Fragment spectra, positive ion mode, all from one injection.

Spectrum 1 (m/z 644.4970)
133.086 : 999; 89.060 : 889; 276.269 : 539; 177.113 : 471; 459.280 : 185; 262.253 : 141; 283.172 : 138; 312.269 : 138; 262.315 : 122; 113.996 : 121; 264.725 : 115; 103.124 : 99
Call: Composition C32H70NO11+; not identified further. Likely class: Organooxygen compounds.
Peak assignments: 89.060 = C4H9O2+; 113.996 = C4H2O4+•; 133.086 = C6H13O3+; 177.113 = C8H17O4+; 262.253 = C18H32N+; 276.269 = C19H34N+; 312.269 = C22H34N+; 459.280 = C20H43O11+

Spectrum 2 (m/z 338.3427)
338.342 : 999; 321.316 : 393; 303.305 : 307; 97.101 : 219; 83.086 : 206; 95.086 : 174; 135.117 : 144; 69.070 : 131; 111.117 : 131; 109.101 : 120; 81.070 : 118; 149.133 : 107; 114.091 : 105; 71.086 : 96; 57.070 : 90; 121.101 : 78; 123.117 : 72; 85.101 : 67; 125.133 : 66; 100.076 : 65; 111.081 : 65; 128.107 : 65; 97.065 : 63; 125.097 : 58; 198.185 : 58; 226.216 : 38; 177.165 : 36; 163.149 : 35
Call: C22H43NO, seen as [M+H]+: FA 22:1 amide. (fatty acid amide).
Peak assignments: 57.070 = C4H9+; 69.070 = C5H9+; 71.086 = C5H11+; 81.070 = C6H9+; 83.086 = C6H11+; 85.101 = C6H13+; 95.086 = C7H11+; 97.065 = C6H9O+; 97.101 = C7H13+; 100.076 = C5H10NO+; 109.101 = C8H13+; 111.081 = C7H11O+; 111.117 = C8H15+; 114.091 = C6H12NO+; 121.101 = C9H13+; 123.117 = C9H15+; 125.097 = C8H13O+; 125.133 = C9H17+; 128.107 = C7H14NO+; 135.117 = C10H15+; 149.133 = C11H17+; 163.149 = C12H19+; 177.165 = C13H21+; 198.185 = C12H24NO+; 226.216 = C14H28NO+; 303.305 = C22H39+; 321.316 = C22H41O+; 338.342 = C22H44NO+ (precursor)

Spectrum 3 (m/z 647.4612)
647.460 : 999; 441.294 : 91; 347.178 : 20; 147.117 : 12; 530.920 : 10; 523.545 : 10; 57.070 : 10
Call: Ion C42H64O3P+, likely [M+H]+ of C42H63O3P; structure open. Likely class: Benzene and substituted derivatives.
Peak assignments: 57.070 = C4H9+; 147.117 = C11H15+; 347.178 = C20H28O3P+; 647.460 = C42H64O3P+ (precursor)
Candidates for C42H63O3P [M+H]+, with the chance of each: Irgafos 168, CC(C)(C)c1ccc(OP(Oc2ccc(C(C)(C)C)cc2C(C)(C)C)Oc2ccc(C(C)(C)C)cc2C(C)(C)C)c(C(C)(C)C)c1 (42%); tris(3,5-ditert-butylphenyl) phosphite, CC(C)(C)c1cc(OP(Oc2cc(C(C)(C)C)cc(C(C)(C)C)c2)Oc2cc(C(C)(C)C)cc(C(C)(C)C)c2)cc(C(C)(C)C)c1 (3%); not listed (55%)

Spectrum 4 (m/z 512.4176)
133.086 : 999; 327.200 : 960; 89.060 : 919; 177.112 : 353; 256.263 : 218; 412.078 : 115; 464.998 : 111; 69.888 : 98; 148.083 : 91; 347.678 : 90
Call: Composition C26H58NO8+; not identified further. Likely class: Organooxygen compounds.
Peak assignments: 89.060 = C4H9O2+; 133.086 = C6H13O3+; 177.112 = C8H17O4+; 256.263 = C16H34NO+

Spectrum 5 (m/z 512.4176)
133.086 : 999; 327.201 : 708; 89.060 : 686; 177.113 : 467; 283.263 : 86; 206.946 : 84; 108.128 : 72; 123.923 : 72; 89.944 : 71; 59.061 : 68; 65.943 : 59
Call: Ion C26H58NO8+, likely [M+NH4]+ of C26H54O8; structure open. Likely class: Organooxygen compounds.
Peak assignments: 89.060 = C4H9O2+; 133.086 = C6H13O3+; 177.113 = C8H17O4+; 327.201 = C14H31O8+
Candidates for C26H54O8 [M+NH4]+, with the chance of each: Dodecylheptaglycol, CCCCCCCCCCCCOCCOCCOCCOCCOCCOCCOCCO (30%); CCCCCCCCCCC(C)OCCOCCOCCOCCOCCOCCOCCO (in silico) (5%); not listed (65%)

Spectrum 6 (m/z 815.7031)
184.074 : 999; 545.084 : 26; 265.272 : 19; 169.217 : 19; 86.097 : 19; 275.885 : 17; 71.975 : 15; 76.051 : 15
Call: Level 3: SM 42:1;O2 | C47H95N2O6P | [M+H]+.
Peak assignments: 184.074 = C5H15NO4P+

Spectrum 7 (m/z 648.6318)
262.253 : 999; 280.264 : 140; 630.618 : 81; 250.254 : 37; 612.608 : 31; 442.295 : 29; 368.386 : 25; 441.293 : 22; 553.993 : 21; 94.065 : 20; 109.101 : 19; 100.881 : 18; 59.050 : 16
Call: Ion C42H82NO3+, likely [M+H]+ of C42H81NO3; structure open.
Peak assignments: 262.253 = C18H32N+; 280.264 = C18H34NO+; 630.618 = C42H80NO2+

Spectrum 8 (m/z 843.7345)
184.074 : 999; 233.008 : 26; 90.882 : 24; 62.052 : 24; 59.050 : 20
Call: Fragments are those of a sphingomyelin. Mass fits SM 44:1;O2, C49H99N2O6P, as [M+H]+.
Peak assignments: 184.074 = C5H15NO4P+

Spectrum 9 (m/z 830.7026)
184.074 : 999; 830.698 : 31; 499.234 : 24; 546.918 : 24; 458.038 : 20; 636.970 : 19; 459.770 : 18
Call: Level 3: PC O-40:1 | C48H96NO7P | [M+H]+. Sum composition; the individual chains are not resolved.
Peak assignments: 184.074 = C5H15NO4P+; 830.698 = C48H97NO7P+ (precursor)

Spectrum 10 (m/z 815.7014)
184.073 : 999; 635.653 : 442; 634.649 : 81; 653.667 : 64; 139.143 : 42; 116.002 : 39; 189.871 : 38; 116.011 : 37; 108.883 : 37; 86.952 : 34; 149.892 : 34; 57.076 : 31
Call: Level 3: SM 42:1;O2 | C47H95N2O6P | [M+H]+. Only the total of carbons and double bonds is known.
Peak assignments: 184.073 = C5H15NO4P+; 634.649 = C42H84NO2+

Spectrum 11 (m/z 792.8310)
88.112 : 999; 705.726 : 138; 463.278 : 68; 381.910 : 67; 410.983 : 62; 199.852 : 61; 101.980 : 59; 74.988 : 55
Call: Unassigned.

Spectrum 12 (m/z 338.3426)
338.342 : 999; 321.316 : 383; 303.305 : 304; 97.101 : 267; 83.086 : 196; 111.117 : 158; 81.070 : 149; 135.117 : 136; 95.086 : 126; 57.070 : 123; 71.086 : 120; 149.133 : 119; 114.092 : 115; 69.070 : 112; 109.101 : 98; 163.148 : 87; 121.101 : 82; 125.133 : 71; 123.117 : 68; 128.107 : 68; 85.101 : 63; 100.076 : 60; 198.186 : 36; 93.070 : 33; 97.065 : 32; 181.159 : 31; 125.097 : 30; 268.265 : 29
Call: FA 22:1 amide, C22H43NO, [M+H]+ (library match). Compound class: fatty acid amide.
Peak assignments: 57.070 = C4H9+; 69.070 = C5H9+; 71.086 = C5H11+; 81.070 = C6H9+; 83.086 = C6H11+; 85.101 = C6H13+; 93.070 = C7H9+; 95.086 = C7H11+; 97.065 = C6H9O+; 97.101 = C7H13+; 100.076 = C5H10NO+; 109.101 = C8H13+; 111.117 = C8H15+; 114.092 = C6H12NO+; 121.101 = C9H13+; 123.117 = C9H15+; 125.097 = C8H13O+; 125.133 = C9H17+; 128.107 = C7H14NO+; 135.117 = C10H15+; 149.133 = C11H17+; 163.148 = C12H19+; 181.159 = C12H21O+; 198.186 = C12H24NO+; 303.305 = C22H39+; 321.316 = C22H41O+; 338.342 = C22H44NO+ (precursor)

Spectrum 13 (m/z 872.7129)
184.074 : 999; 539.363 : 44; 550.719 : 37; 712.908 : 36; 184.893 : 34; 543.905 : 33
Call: PC 42:1, C50H98NO8P, [M+H]+; phosphatidylcholine by its class-specific fragments.
Peak assignments: 184.074 = C5H15NO4P+

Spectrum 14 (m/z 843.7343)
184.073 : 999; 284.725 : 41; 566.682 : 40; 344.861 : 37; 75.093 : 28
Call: Fragments are those of a sphingomyelin. Mass fits SM 44:1;O2, C49H99N2O6P, as [M+H]+. Only the total of carbons and double bonds is known.
Peak assignments: 184.073 = C5H15NO4P+

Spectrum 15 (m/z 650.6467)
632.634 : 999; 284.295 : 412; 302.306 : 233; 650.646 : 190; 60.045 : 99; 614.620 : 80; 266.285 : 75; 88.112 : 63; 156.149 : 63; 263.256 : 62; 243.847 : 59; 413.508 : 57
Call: Composition C42H84NO3+; not identified further. Likely class: Sphingolipids.
Peak assignments: 60.045 = C2H6NO+; 88.112 = C5H14N+; 266.285 = C18H36N+; 284.295 = C18H38NO+; 302.306 = C18H40NO2+; 632.634 = C42H82NO2+; 650.646 = C42H84NO3+ (precursor)

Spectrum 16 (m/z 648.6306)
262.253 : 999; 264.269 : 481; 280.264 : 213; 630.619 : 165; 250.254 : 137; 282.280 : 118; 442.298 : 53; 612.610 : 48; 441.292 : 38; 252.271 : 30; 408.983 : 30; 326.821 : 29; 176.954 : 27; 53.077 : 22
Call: ceramide; Cer 42:2;O2; C42H81NO3; [M+H]+.
Peak assignments: 250.254 = C17H32N+; 262.253 = C18H32N+; 264.269 = C18H34N+; 280.264 = C18H34NO+; 282.280 = C18H36NO+; 612.610 = C42H78NO+; 630.619 = C42H80NO2+

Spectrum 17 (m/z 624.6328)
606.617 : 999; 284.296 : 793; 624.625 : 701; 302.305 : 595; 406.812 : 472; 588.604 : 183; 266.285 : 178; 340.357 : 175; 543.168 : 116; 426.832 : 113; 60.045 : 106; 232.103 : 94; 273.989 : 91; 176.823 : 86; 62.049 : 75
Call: Level 3: C40H81NO3 | [M+H]+ | Cer 40:0;O2 or isomer. Belongs to ceramide. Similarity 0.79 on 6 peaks.
Peak assignments: 266.285 = C18H36N+; 284.296 = C18H38NO+; 302.305 = C18H40NO2+; 340.357 = C22H46NO+; 606.617 = C40H80NO2+; 624.625 = C40H82NO3+ (precursor)

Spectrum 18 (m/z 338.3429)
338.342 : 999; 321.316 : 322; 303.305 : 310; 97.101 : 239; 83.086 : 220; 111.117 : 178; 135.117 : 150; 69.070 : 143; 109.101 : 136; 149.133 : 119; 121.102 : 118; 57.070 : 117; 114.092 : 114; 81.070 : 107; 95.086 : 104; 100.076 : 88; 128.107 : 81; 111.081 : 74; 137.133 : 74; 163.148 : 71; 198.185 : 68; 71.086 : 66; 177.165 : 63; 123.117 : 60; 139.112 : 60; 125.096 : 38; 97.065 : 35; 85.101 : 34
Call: C22H43NO, seen as [M+H]+: FA 22:1 amide. Class: fatty acid amide.
Peak assignments: 57.070 = C4H9+; 69.070 = C5H9+; 71.086 = C5H11+; 81.070 = C6H9+; 83.086 = C6H11+; 85.101 = C6H13+; 95.086 = C7H11+; 97.065 = C6H9O+; 97.101 = C7H13+; 100.076 = C5H10NO+; 109.101 = C8H13+; 111.081 = C7H11O+; 111.117 = C8H15+; 114.092 = C6H12NO+; 121.102 = C9H13+; 123.117 = C9H15+; 125.096 = C8H13O+; 128.107 = C7H14NO+; 135.117 = C10H15+; 137.133 = C10H17+; 139.112 = C9H15O+; 149.133 = C11H17+; 163.148 = C12H19+; 177.165 = C13H21+; 198.185 = C12H24NO+; 303.305 = C22H39+; 321.316 = C22H41O+; 338.342 = C22H44NO+ (precursor)

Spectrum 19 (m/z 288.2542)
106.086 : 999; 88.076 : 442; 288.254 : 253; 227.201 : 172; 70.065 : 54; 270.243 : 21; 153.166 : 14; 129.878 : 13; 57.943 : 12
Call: Putatively Lauryl diethanolamide (C16H33NO3, [M+H]+): CCCCCCCCCCCC(=O)N(CCO)CCO Chain isomers are possible. Class: Lipids and lipid-like molecules > Fatty Acyls. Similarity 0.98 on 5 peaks.
Peak assignments: 70.065 = C4H8N+; 88.076 = C4H10NO+; 106.086 = C4H12NO2+; 227.201 = C14H27O2+; 270.243 = C16H32NO2+; 288.254 = C16H34NO3+ (precursor)

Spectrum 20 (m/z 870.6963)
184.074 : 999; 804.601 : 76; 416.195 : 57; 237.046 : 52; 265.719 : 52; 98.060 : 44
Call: Lipid: PC 42:2 (C50H96NO8P, [M+H]+).
Peak assignments: 98.060 = C5H8NO+; 184.074 = C5H15NO4P+

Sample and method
Source: Homo sapiens
MS platform: Thermo Q Exactive Orbitrap
Strain: LNCaP AI
Method: positive polarity, reversed-phase C18
Material: LNCaP AI cells
Extract: butanol-methanol (1:1)
This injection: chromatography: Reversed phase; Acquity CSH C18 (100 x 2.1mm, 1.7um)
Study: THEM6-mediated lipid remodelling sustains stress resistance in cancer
